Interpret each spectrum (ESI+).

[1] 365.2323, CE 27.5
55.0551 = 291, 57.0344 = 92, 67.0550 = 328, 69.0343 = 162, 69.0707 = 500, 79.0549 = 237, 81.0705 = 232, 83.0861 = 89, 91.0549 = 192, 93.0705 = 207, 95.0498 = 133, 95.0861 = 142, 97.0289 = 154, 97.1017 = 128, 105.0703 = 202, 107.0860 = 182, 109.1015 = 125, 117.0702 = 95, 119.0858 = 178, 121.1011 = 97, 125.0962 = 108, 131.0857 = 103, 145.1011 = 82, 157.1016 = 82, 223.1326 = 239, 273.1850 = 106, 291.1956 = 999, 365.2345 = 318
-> Ion formula C21H33O5+; adduct and structure open. (p = 0.99).
Peak assignments: 365.2345 = C21H33O5+ (precursor); 291.1956 = C18H27O3+ (C3H6O2 lost); 273.1850 = C18H25O2+ (C3H8O3 lost); 223.1326 = C13H19O3+; 157.1016 = C12H13+; 145.1011 = C11H13+; 131.0857 = C10H11+; 125.0962 = C8H13O+; 121.1011 = C9H13+; 119.0858 = C9H11+; 117.0702 = C9H9+; 109.1015 = C8H13+; 107.0860 = C8H11+; 105.0703 = C8H9+; 97.1017 = C7H13+; 97.0289 = C5H5O2+; 95.0861 = C7H11+; 95.0498 = C6H7O+; 93.0705 = C7H9+; 91.0549 = C7H7+; 83.0861 = C6H11+; 81.0705 = C6H9+; 79.0549 = C6H7+; 69.0707 = C5H9+; 69.0343 = C4H5O+; 67.0550 = C5H7+; 57.0344 = C3H5O+; 55.0551 = C4H7+

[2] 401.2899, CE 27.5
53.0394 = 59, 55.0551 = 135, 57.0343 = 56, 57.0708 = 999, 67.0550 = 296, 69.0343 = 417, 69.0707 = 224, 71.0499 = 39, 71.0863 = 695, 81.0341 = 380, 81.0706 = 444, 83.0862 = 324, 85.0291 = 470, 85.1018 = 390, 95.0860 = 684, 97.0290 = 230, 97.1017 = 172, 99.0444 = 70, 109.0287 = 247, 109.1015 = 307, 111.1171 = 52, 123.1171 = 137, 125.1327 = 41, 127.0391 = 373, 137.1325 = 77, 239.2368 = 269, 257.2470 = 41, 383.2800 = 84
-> Ion formula C22H41O6+; adduct and structure open. (p = 1.00).
Peak assignments: 383.2800 = C22H39O5+ (H2O lost); 239.2368 = C16H31O+; 137.1325 = C10H17+; 127.0391 = C6H7O3+; 125.1327 = C9H17+; 123.1171 = C9H15+; 111.1171 = C8H15+; 109.1015 = C8H13+; 109.0287 = C6H5O2+; 99.0444 = C5H7O2+; 97.1017 = C7H13+; 97.0290 = C5H5O2+; 95.0860 = C7H11+; 85.1018 = C6H13+; 85.0291 = C4H5O2+; 83.0862 = C6H11+; 81.0706 = C6H9+; 81.0341 = C5H5O+; 71.0863 = C5H11+; 69.0707 = C5H9+; 69.0343 = C4H5O+; 67.0550 = C5H7+; 57.0708 = C4H9+; 57.0343 = C3H5O+; 55.0551 = C4H7+; 53.0394 = C4H5+

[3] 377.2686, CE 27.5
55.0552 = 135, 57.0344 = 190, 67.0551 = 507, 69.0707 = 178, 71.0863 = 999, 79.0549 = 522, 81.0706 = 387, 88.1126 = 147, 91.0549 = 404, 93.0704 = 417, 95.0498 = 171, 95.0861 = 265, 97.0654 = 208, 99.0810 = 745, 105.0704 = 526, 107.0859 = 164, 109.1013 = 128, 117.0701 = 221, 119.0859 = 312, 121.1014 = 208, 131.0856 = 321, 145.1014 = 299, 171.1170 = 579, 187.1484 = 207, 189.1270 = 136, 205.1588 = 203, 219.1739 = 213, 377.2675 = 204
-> Ion formula C23H37O4+; adduct and structure open. (p = 1.00).
Peak assignments: 377.2675 = C23H37O4+ (precursor); 205.1588 = C14H21O+; 189.1270 = C13H17O+; 187.1484 = C14H19+; 171.1170 = C13H15+; 145.1014 = C11H13+; 131.0856 = C10H11+; 121.1014 = C9H13+; 119.0859 = C9H11+; 117.0701 = C9H9+; 109.1013 = C8H13+; 107.0859 = C8H11+; 105.0704 = C8H9+; 99.0810 = C6H11O+; 97.0654 = C6H9O+; 95.0861 = C7H11+; 95.0498 = C6H7O+; 93.0704 = C7H9+; 91.0549 = C7H7+; 81.0706 = C6H9+; 79.0549 = C6H7+; 71.0863 = C5H11+; 69.0707 = C5H9+; 67.0551 = C5H7+; 57.0344 = C3H5O+; 55.0552 = C4H7+

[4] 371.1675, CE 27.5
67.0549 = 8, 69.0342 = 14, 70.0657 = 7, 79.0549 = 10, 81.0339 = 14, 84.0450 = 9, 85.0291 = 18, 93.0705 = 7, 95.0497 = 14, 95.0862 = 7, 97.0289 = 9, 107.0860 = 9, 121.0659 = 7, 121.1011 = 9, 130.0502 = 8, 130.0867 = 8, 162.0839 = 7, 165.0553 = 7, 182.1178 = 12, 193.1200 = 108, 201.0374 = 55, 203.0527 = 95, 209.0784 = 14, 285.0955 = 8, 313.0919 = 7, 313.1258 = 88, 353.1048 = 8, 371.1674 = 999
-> C16H28NaO8+; most likely C16H28O8 as [M+Na]+. No structure assigned. (p = 0.99).
Peak assignments: 371.1674 = C16H28NaO8+ (precursor); 313.1258 = C13H22NaO7+ (C3H6O lost); 285.0955 = C11H18NaO7+ (C5H10O lost); 209.0784 = C9H14NaO4+; 203.0527 = C6H12NaO6+; 201.0374 = C6H10NaO6+; 193.1200 = C10H18NaO2+; 165.0553 = C9H9O3+; 121.1011 = C9H13+; 121.0659 = C8H9O+; 107.0860 = C8H11+; 97.0289 = C5H5O2+; 95.0862 = C7H11+; 95.0497 = C6H7O+; 93.0705 = C7H9+; 85.0291 = C4H5O2+; 81.0339 = C5H5O+; 79.0549 = C6H7+; 69.0342 = C4H5O+; 67.0549 = C5H7+

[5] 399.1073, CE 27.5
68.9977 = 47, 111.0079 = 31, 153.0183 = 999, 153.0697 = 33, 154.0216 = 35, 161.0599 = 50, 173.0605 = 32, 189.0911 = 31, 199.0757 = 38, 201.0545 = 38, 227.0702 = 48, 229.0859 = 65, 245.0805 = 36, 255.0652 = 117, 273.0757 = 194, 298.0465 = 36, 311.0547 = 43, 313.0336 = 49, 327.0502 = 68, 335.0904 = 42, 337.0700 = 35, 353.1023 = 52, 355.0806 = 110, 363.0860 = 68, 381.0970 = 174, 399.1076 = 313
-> Ion formula C21H19O8+; adduct and structure open. (p = 1.00).
Peak assignments: 399.1076 = C21H19O8+ (precursor); 381.0970 = C21H17O7+ (H2O lost); 363.0860 = C21H15O6+ (2 H2O lost); 353.1023 = C20H17O6+ (CH2O2 lost); 327.0502 = C17H11O7+ (C4H8O lost); 273.0757 = C15H13O5+; 255.0652 = C15H11O4+; 229.0859 = C14H13O3+; 227.0702 = C14H11O3+; 161.0599 = C10H9O2+; 153.0183 = C7H5O4+; 68.9977 = C3HO2+

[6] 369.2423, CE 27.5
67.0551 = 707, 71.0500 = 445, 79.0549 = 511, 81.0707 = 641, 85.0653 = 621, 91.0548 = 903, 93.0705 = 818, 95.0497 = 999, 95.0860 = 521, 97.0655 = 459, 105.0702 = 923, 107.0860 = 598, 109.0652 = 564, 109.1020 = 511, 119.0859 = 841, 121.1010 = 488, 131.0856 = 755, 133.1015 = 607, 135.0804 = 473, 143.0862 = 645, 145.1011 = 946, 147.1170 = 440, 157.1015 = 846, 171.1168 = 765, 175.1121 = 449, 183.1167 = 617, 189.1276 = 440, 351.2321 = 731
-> Ion formula C24H33O3+; adduct and structure open. (p = 0.99).
Peak assignments: 351.2321 = C24H31O2+ (H2O lost); 189.1276 = C13H17O+; 183.1167 = C14H15+; 175.1121 = C12H15O+; 171.1168 = C13H15+; 157.1015 = C12H13+; 147.1170 = C11H15+; 145.1011 = C11H13+; 143.0862 = C11H11+; 135.0804 = C9H11O+; 133.1015 = C10H13+; 131.0856 = C10H11+; 121.1010 = C9H13+; 119.0859 = C9H11+; 109.1020 = C8H13+; 109.0652 = C7H9O+; 107.0860 = C8H11+; 105.0702 = C8H9+; 97.0655 = C6H9O+; 95.0860 = C7H11+; 95.0497 = C6H7O+; 93.0705 = C7H9+; 91.0548 = C7H7+; 85.0653 = C5H9O+; 81.0707 = C6H9+; 79.0549 = C6H7+; 71.0500 = C4H7O+; 67.0551 = C5H7+

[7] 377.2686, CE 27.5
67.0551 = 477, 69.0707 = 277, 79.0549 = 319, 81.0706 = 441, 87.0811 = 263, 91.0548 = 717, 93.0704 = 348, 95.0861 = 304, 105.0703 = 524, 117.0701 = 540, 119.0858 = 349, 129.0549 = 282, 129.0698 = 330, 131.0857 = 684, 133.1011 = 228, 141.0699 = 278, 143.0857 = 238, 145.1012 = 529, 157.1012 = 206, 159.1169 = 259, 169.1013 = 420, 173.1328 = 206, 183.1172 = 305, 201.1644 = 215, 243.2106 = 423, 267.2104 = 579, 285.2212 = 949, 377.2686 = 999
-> Ion formula C23H37O4+; adduct and structure open. (p = 0.99).
Peak assignments: 377.2686 = C23H37O4+ (precursor); 285.2212 = C20H29O+ (C3H8O3 lost); 243.2106 = C18H27+; 201.1644 = C15H21+; 183.1172 = C14H15+; 173.1328 = C13H17+; 169.1013 = C13H13+; 159.1169 = C12H15+; 157.1012 = C12H13+; 145.1012 = C11H13+; 143.0857 = C11H11+; 141.0699 = C11H9+; 133.1011 = C10H13+; 131.0857 = C10H11+; 129.0698 = C10H9+; 129.0549 = C6H9O3+; 119.0858 = C9H11+; 117.0701 = C9H9+; 105.0703 = C8H9+; 95.0861 = C7H11+; 93.0704 = C7H9+; 91.0548 = C7H7+; 87.0811 = C5H11O+; 81.0706 = C6H9+; 79.0549 = C6H7+; 69.0707 = C5H9+; 67.0551 = C5H7+

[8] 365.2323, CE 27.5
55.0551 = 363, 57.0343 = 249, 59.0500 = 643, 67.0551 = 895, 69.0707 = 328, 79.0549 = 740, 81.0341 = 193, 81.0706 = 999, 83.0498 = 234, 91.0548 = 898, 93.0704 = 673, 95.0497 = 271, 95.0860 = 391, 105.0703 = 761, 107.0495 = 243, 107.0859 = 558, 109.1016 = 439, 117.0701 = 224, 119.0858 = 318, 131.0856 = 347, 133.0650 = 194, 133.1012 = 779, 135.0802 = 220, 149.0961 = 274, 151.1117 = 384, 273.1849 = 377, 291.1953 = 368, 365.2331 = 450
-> Ion formula C21H33O5+; adduct and structure open. (p = 1.00).
Peak assignments: 365.2331 = C21H33O5+ (precursor); 291.1953 = C18H27O3+ (C3H6O2 lost); 273.1849 = C18H25O2+ (C3H8O3 lost); 151.1117 = C10H15O+; 149.0961 = C10H13O+; 135.0802 = C9H11O+; 133.1012 = C10H13+; 133.0650 = C9H9O+; 131.0856 = C10H11+; 119.0858 = C9H11+; 117.0701 = C9H9+; 109.1016 = C8H13+; 107.0859 = C8H11+; 107.0495 = C7H7O+; 105.0703 = C8H9+; 95.0860 = C7H11+; 95.0497 = C6H7O+; 93.0704 = C7H9+; 91.0548 = C7H7+; 83.0498 = C5H7O+; 81.0706 = C6H9+; 81.0341 = C5H5O+; 79.0549 = C6H7+; 69.0707 = C5H9+; 67.0551 = C5H7+; 59.0500 = C3H7O+; 57.0343 = C3H5O+; 55.0551 = C4H7+

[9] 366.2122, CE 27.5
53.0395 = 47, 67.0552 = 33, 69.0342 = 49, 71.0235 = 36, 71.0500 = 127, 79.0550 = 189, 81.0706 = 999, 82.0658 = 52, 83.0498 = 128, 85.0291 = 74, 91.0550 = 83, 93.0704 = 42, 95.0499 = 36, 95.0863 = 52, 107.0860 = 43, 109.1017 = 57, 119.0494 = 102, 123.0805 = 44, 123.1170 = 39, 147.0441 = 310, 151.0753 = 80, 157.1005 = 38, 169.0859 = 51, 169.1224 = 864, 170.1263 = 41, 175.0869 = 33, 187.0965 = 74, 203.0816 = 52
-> C16H32NO8+; most likely C16H28O8 as [M+NH4]+. No structure assigned. (p = 0.95).
Peak assignments: 187.0965 = C9H15O4+; 169.1224 = C10H17O2+; 169.0859 = C9H13O3+; 151.0753 = C9H11O2+; 147.0441 = C9H7O2+; 123.0805 = C8H11O+; 119.0494 = C8H7O+; 109.1017 = C8H13+; 107.0860 = C8H11+; 95.0863 = C7H11+; 93.0704 = C7H9+; 91.0550 = C7H7+; 85.0291 = C4H5O2+; 83.0498 = C5H7O+; 81.0706 = C6H9+; 79.0550 = C6H7+; 71.0500 = C4H7O+; 69.0342 = C4H5O+; 53.0395 = C4H5+

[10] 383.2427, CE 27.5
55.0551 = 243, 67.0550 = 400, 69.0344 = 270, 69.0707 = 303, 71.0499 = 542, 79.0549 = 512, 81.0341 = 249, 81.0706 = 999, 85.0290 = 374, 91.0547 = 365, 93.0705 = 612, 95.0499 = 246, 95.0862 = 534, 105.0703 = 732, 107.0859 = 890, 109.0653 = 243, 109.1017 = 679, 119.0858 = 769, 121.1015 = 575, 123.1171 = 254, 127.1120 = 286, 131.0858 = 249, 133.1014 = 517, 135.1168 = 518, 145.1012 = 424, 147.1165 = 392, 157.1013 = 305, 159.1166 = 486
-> Ion formula C21H35O6+; adduct and structure open. Likely class: Prenol lipids. (p = 0.99).
Peak assignments: 159.1166 = C12H15+; 157.1013 = C12H13+; 147.1165 = C11H15+; 145.1012 = C11H13+; 135.1168 = C10H15+; 133.1014 = C10H13+; 131.0858 = C10H11+; 127.1120 = C8H15O+; 123.1171 = C9H15+; 121.1015 = C9H13+; 119.0858 = C9H11+; 109.1017 = C8H13+; 109.0653 = C7H9O+; 107.0859 = C8H11+; 105.0703 = C8H9+; 95.0862 = C7H11+; 95.0499 = C6H7O+; 93.0705 = C7H9+; 91.0547 = C7H7+; 85.0290 = C4H5O2+; 81.0706 = C6H9+; 81.0341 = C5H5O+; 79.0549 = C6H7+; 71.0499 = C4H7O+; 69.0707 = C5H9+; 69.0344 = C4H5O+; 67.0550 = C5H7+; 55.0551 = C4H7+

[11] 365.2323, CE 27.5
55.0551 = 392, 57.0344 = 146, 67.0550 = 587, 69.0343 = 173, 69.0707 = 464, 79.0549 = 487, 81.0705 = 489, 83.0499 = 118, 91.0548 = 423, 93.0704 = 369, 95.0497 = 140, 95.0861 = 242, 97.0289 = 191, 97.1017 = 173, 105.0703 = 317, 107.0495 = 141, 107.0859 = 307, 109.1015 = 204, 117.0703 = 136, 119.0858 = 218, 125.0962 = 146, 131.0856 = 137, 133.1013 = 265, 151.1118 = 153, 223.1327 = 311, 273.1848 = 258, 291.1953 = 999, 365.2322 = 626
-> Ion formula C21H33O5+; adduct and structure open. (p = 0.99).
Peak assignments: 365.2322 = C21H33O5+ (precursor); 291.1953 = C18H27O3+ (C3H6O2 lost); 273.1848 = C18H25O2+ (C3H8O3 lost); 223.1327 = C13H19O3+; 151.1118 = C10H15O+; 133.1013 = C10H13+; 131.0856 = C10H11+; 125.0962 = C8H13O+; 119.0858 = C9H11+; 117.0703 = C9H9+; 109.1015 = C8H13+; 107.0859 = C8H11+; 107.0495 = C7H7O+; 105.0703 = C8H9+; 97.1017 = C7H13+; 97.0289 = C5H5O2+; 95.0861 = C7H11+; 95.0497 = C6H7O+; 93.0704 = C7H9+; 91.0548 = C7H7+; 83.0499 = C5H7O+; 81.0705 = C6H9+; 79.0549 = C6H7+; 69.0707 = C5H9+; 69.0343 = C4H5O+; 67.0550 = C5H7+; 57.0344 = C3H5O+; 55.0551 = C4H7+

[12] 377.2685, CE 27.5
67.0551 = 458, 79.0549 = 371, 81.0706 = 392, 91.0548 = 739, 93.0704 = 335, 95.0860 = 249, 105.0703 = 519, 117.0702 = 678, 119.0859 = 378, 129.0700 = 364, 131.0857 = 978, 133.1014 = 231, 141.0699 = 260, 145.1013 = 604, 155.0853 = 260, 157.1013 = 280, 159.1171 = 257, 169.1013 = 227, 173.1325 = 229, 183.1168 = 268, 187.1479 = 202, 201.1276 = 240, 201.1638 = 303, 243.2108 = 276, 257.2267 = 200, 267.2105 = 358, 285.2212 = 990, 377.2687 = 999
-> Ion formula C23H37O4+; adduct and structure open. (p = 0.99).
Peak assignments: 377.2687 = C23H37O4+ (precursor); 285.2212 = C20H29O+ (C3H8O3 lost); 267.2105 = C20H27+; 257.2267 = C19H29+; 243.2108 = C18H27+; 201.1638 = C15H21+; 201.1276 = C14H17O+; 187.1479 = C14H19+; 183.1168 = C14H15+; 173.1325 = C13H17+; 169.1013 = C13H13+; 159.1171 = C12H15+; 157.1013 = C12H13+; 155.0853 = C12H11+; 145.1013 = C11H13+; 141.0699 = C11H9+; 133.1014 = C10H13+; 131.0857 = C10H11+; 129.0700 = C10H9+; 119.0859 = C9H11+; 117.0702 = C9H9+; 105.0703 = C8H9+; 95.0860 = C7H11+; 93.0704 = C7H9+; 91.0548 = C7H7+; 81.0706 = C6H9+; 79.0549 = C6H7+; 67.0551 = C5H7+

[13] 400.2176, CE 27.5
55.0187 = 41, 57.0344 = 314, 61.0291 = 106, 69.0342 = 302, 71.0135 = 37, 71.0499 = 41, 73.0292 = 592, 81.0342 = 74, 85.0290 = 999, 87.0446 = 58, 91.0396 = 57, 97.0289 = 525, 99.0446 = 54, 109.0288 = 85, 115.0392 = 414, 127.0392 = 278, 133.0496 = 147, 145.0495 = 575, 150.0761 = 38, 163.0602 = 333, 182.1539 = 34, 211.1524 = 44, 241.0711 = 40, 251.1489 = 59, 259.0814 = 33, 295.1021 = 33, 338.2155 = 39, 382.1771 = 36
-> C16H34NO10+; most likely C16H30O10 as [M+NH4]+. No structure assigned. Likely class: Fatty Acyls. (p = 0.99).
Peak assignments: 251.1489 = C11H23O6+; 163.0602 = C6H11O5+; 145.0495 = C6H9O4+; 133.0496 = C5H9O4+; 127.0392 = C6H7O3+; 115.0392 = C5H7O3+; 109.0288 = C6H5O2+; 99.0446 = C5H7O2+; 97.0289 = C5H5O2+; 91.0396 = C3H7O3+; 87.0446 = C4H7O2+; 85.0290 = C4H5O2+; 81.0342 = C5H5O+; 73.0292 = C3H5O2+; 71.0499 = C4H7O+; 69.0342 = C4H5O+; 61.0291 = C2H5O2+; 57.0344 = C3H5O+; 55.0187 = C3H3O+
Possible structures for C16H30O10 [M+NH4]+ (probability): CC(C)CCOC1OC(COC2OCC(O)C(O)C2O)C(O)C(O)C1O, p=0.10; CCCCCOC1OC(COC2OCC(O)C(O)C2O)C(O)C(O)C1O (in silico), p=0.08; not listed, p=0.82

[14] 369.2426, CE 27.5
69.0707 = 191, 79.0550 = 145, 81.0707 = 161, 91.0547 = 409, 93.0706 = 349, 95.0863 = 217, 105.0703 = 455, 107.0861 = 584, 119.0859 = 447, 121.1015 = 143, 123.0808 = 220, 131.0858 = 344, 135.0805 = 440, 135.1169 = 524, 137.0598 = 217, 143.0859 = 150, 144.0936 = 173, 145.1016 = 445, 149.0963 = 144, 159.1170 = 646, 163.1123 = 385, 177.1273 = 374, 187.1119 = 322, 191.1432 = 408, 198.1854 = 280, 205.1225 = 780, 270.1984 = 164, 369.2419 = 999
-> Tentative composition C24H33O3+. (p = 0.60).
Peak assignments: 369.2419 = C24H33O3+ (precursor); 270.1984 = C19H26O+•; 205.1225 = C13H17O2+; 191.1432 = C13H19O+; 187.1119 = C13H15O+; 177.1273 = C12H17O+; 163.1123 = C11H15O+; 159.1170 = C12H15+; 149.0963 = C10H13O+; 145.1016 = C11H13+; 144.0936 = C11H12+•; 143.0859 = C11H11+; 137.0598 = C8H9O2+; 135.1169 = C10H15+; 135.0805 = C9H11O+; 131.0858 = C10H11+; 123.0808 = C8H11O+; 121.1015 = C9H13+; 119.0859 = C9H11+; 107.0861 = C8H11+; 105.0703 = C8H9+; 95.0863 = C7H11+; 93.0706 = C7H9+; 91.0547 = C7H7+; 81.0707 = C6H9+; 79.0550 = C6H7+; 69.0707 = C5H9+

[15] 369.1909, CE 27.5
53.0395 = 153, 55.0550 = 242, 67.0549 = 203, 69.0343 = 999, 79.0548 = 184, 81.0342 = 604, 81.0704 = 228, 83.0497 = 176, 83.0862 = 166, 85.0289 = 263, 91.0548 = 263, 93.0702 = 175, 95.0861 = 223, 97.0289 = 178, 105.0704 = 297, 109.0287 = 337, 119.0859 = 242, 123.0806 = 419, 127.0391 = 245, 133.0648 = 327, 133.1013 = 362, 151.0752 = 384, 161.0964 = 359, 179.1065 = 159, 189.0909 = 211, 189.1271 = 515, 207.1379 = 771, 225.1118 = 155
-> Ion formula C19H29O7+; adduct and structure open. (p = 0.99).
Peak assignments: 225.1118 = C12H17O4+; 207.1379 = C13H19O2+; 189.1271 = C13H17O+; 189.0909 = C12H13O2+; 179.1065 = C11H15O2+; 161.0964 = C11H13O+; 151.0752 = C9H11O2+; 133.1013 = C10H13+; 133.0648 = C9H9O+; 127.0391 = C6H7O3+; 123.0806 = C8H11O+; 119.0859 = C9H11+; 109.0287 = C6H5O2+; 105.0704 = C8H9+; 97.0289 = C5H5O2+; 95.0861 = C7H11+; 93.0702 = C7H9+; 91.0548 = C7H7+; 85.0289 = C4H5O2+; 83.0862 = C6H11+; 83.0497 = C5H7O+; 81.0704 = C6H9+; 81.0342 = C5H5O+; 79.0548 = C6H7+; 69.0343 = C4H5O+; 67.0549 = C5H7+; 55.0550 = C4H7+; 53.0395 = C4H5+

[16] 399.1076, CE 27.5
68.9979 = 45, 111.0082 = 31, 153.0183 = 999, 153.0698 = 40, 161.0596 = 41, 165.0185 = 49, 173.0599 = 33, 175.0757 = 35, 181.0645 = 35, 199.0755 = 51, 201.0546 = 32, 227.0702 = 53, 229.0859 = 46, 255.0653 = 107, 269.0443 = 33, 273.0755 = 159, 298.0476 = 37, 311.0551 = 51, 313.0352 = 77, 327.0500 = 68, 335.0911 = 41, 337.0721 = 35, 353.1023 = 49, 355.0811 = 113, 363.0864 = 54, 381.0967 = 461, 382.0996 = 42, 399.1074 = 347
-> Ion formula C21H19O8+; adduct and structure open. (p = 1.00).
Peak assignments: 399.1074 = C21H19O8+ (precursor); 381.0967 = C21H17O7+ (H2O lost); 363.0864 = C21H15O6+ (2 H2O lost); 355.0811 = C19H15O7+ (C2H4O lost); 353.1023 = C20H17O6+ (CH2O2 lost); 335.0911 = C20H15O5+ (CH2O2 + H2O lost); 327.0500 = C17H11O7+ (C4H8O lost); 313.0352 = C16H9O7+ (C5H10O lost); 311.0551 = C17H11O6+ (C4H8O2 lost); 273.0755 = C15H13O5+; 255.0653 = C15H11O4+; 229.0859 = C14H13O3+; 227.0702 = C14H11O3+; 199.0755 = C13H11O2+; 165.0185 = C8H5O4+; 161.0596 = C10H9O2+; 153.0698 = C12H9+; 153.0183 = C7H5O4+; 68.9979 = C3HO2+

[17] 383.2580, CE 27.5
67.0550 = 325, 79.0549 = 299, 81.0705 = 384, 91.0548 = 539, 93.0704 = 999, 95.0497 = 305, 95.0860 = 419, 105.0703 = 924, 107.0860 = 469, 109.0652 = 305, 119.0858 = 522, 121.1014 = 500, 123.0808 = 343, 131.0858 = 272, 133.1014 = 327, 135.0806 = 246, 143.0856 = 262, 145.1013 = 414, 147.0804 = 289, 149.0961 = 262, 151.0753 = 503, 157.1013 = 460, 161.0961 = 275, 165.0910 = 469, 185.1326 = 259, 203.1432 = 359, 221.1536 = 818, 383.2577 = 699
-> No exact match. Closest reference: 5-[2-(furan-3-yl)ethyl]-8-hydroxy-5,6,8a-trimethyl-3,4,4a,6,7,8-hexahydronaphthalene-1-carboxylic acid, CC1CC(O)C2(C)C(C(=O)O)=CCCC2C1(C)CCc1ccoc1 ([M+H-H2O]+ 315.1955), shifted by +68.0626 (+C5H8). Ion formula C25H35O3+. Treat the relationship as a lead only.
Peak assignments: 383.2577 = C25H35O3+ (precursor); 203.1432 = C14H19O+; 185.1326 = C14H17+; 161.0961 = C11H13O+; 157.1013 = C12H13+; 149.0961 = C10H13O+; 147.0804 = C10H11O+; 145.1013 = C11H13+; 143.0856 = C11H11+; 135.0806 = C9H11O+; 133.1014 = C10H13+; 131.0858 = C10H11+; 123.0808 = C8H11O+; 121.1014 = C9H13+; 119.0858 = C9H11+; 109.0652 = C7H9O+; 107.0860 = C8H11+; 105.0703 = C8H9+; 95.0860 = C7H11+; 95.0497 = C6H7O+; 93.0704 = C7H9+; 91.0548 = C7H7+; 81.0705 = C6H9+; 79.0549 = C6H7+; 67.0550 = C5H7+

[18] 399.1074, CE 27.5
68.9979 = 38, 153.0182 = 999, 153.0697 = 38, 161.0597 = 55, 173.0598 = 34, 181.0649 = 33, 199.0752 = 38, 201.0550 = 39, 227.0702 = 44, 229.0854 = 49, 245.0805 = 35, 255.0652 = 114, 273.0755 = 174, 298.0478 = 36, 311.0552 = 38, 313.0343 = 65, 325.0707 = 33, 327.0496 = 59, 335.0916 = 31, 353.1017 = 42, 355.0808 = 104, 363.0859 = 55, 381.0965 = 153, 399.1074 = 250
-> Ion formula C21H19O8+; adduct and structure open. (p = 1.00).
Peak assignments: 399.1074 = C21H19O8+ (precursor); 353.1017 = C20H17O6+ (CH2O2 lost); 313.0343 = C16H9O7+ (C5H10O lost); 273.0755 = C15H13O5+; 255.0652 = C15H11O4+; 227.0702 = C14H11O3+; 161.0597 = C10H9O2+; 153.0182 = C7H5O4+

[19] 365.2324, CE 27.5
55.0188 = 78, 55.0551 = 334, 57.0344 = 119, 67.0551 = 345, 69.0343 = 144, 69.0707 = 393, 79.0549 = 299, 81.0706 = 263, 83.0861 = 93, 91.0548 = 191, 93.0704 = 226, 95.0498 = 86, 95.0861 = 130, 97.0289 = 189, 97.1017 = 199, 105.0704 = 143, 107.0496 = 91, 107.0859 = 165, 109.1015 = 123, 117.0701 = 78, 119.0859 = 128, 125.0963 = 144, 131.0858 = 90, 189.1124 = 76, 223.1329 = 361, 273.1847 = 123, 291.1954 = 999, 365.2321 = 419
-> Ion formula C21H33O5+; adduct and structure open. (p = 0.99).
Peak assignments: 365.2321 = C21H33O5+ (precursor); 291.1954 = C18H27O3+ (C3H6O2 lost); 273.1847 = C18H25O2+ (C3H8O3 lost); 223.1329 = C13H19O3+; 189.1124 = C9H17O4+; 131.0858 = C10H11+; 125.0963 = C8H13O+; 119.0859 = C9H11+; 117.0701 = C9H9+; 109.1015 = C8H13+; 107.0859 = C8H11+; 107.0496 = C7H7O+; 105.0704 = C8H9+; 97.1017 = C7H13+; 97.0289 = C5H5O2+; 95.0861 = C7H11+; 95.0498 = C6H7O+; 93.0704 = C7H9+; 91.0548 = C7H7+; 83.0861 = C6H11+; 81.0706 = C6H9+; 79.0549 = C6H7+; 69.0707 = C5H9+; 69.0343 = C4H5O+; 67.0551 = C5H7+; 57.0344 = C3H5O+; 55.0551 = C4H7+; 55.0188 = C3H3O+

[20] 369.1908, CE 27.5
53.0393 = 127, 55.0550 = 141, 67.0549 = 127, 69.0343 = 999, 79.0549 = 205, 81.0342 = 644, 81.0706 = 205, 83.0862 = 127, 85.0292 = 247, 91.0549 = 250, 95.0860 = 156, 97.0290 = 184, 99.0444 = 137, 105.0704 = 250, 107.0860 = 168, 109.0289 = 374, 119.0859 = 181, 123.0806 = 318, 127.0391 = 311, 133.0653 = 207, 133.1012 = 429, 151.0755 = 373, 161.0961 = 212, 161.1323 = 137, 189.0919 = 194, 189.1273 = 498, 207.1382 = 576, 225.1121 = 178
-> Ion formula C19H29O7+; adduct and structure open. (p = 0.99).
Peak assignments: 225.1121 = C12H17O4+; 207.1382 = C13H19O2+; 189.1273 = C13H17O+; 189.0919 = C12H13O2+; 161.1323 = C12H17+; 161.0961 = C11H13O+; 151.0755 = C9H11O2+; 133.1012 = C10H13+; 133.0653 = C9H9O+; 127.0391 = C6H7O3+; 123.0806 = C8H11O+; 119.0859 = C9H11+; 109.0289 = C6H5O2+; 107.0860 = C8H11+; 105.0704 = C8H9+; 99.0444 = C5H7O2+; 97.0290 = C5H5O2+; 95.0860 = C7H11+; 91.0549 = C7H7+; 85.0292 = C4H5O2+; 83.0862 = C6H11+; 81.0706 = C6H9+; 81.0342 = C5H5O+; 79.0549 = C6H7+; 69.0343 = C4H5O+; 67.0549 = C5H7+; 55.0550 = C4H7+; 53.0393 = C4H5+

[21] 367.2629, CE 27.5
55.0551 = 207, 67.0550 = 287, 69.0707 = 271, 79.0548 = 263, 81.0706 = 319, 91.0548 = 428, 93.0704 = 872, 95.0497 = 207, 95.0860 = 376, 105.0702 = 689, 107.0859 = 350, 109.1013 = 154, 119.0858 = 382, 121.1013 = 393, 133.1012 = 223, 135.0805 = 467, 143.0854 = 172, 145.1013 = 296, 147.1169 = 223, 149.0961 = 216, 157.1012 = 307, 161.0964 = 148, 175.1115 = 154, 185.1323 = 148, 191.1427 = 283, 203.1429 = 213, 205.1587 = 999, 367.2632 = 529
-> Ion formula C25H35O2+; adduct and structure open. (p = 0.99).
Peak assignments: 367.2632 = C25H35O2+ (precursor); 205.1587 = C14H21O+; 203.1429 = C14H19O+; 191.1427 = C13H19O+; 185.1323 = C14H17+; 175.1115 = C12H15O+; 161.0964 = C11H13O+; 157.1012 = C12H13+; 149.0961 = C10H13O+; 147.1169 = C11H15+; 145.1013 = C11H13+; 143.0854 = C11H11+; 135.0805 = C9H11O+; 133.1012 = C10H13+; 121.1013 = C9H13+; 119.0858 = C9H11+; 109.1013 = C8H13+; 107.0859 = C8H11+; 105.0702 = C8H9+; 95.0860 = C7H11+; 95.0497 = C6H7O+; 93.0704 = C7H9+; 91.0548 = C7H7+; 81.0706 = C6H9+; 79.0548 = C6H7+; 69.0707 = C5H9+; 67.0550 = C5H7+; 55.0551 = C4H7+
Possible structures (probability): CC(C=O)=CC=CC=C(C)C=CC=C(C)C=CC1C(C)=CC(O)CC1(C)C as [M+H]+, p=0.19; CC(C=O)=CC=CC=C(C)C=CC=C(C)C=CC1(O)C(C)(C)CCCC1(C)O as [M+H-H2O]+, p=0.08; not listed, p=0.73

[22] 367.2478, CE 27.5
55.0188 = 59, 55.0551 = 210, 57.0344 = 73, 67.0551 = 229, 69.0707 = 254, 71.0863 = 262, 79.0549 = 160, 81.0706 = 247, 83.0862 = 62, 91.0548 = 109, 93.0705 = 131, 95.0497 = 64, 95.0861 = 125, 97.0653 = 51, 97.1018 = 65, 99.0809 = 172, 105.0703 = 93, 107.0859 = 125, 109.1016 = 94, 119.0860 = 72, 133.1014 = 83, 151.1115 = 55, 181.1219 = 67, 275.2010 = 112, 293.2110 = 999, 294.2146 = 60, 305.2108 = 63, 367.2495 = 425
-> Ion formula C21H35O5+; adduct and structure open. (p = 0.96).
Peak assignments: 367.2495 = C21H35O5+ (precursor); 305.2108 = C19H29O3+ (C2H6O2 lost); 293.2110 = C18H29O3+ (C3H6O2 lost); 275.2010 = C18H27O2+ (C3H8O3 lost); 181.1219 = C11H17O2+; 151.1115 = C10H15O+; 133.1014 = C10H13+; 119.0860 = C9H11+; 109.1016 = C8H13+; 107.0859 = C8H11+; 105.0703 = C8H9+; 99.0809 = C6H11O+; 97.1018 = C7H13+; 97.0653 = C6H9O+; 95.0861 = C7H11+; 95.0497 = C6H7O+; 93.0705 = C7H9+; 91.0548 = C7H7+; 83.0862 = C6H11+; 81.0706 = C6H9+; 79.0549 = C6H7+; 71.0863 = C5H11+; 69.0707 = C5H9+; 67.0551 = C5H7+; 57.0344 = C3H5O+; 55.0551 = C4H7+; 55.0188 = C3H3O+

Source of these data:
Species named by the depositors: Lygodium japonicum
Mass spectrometer: Q Exactive
Project: Reference metabolome of Lygodium japonicum, several tissues, redundant spectra removed
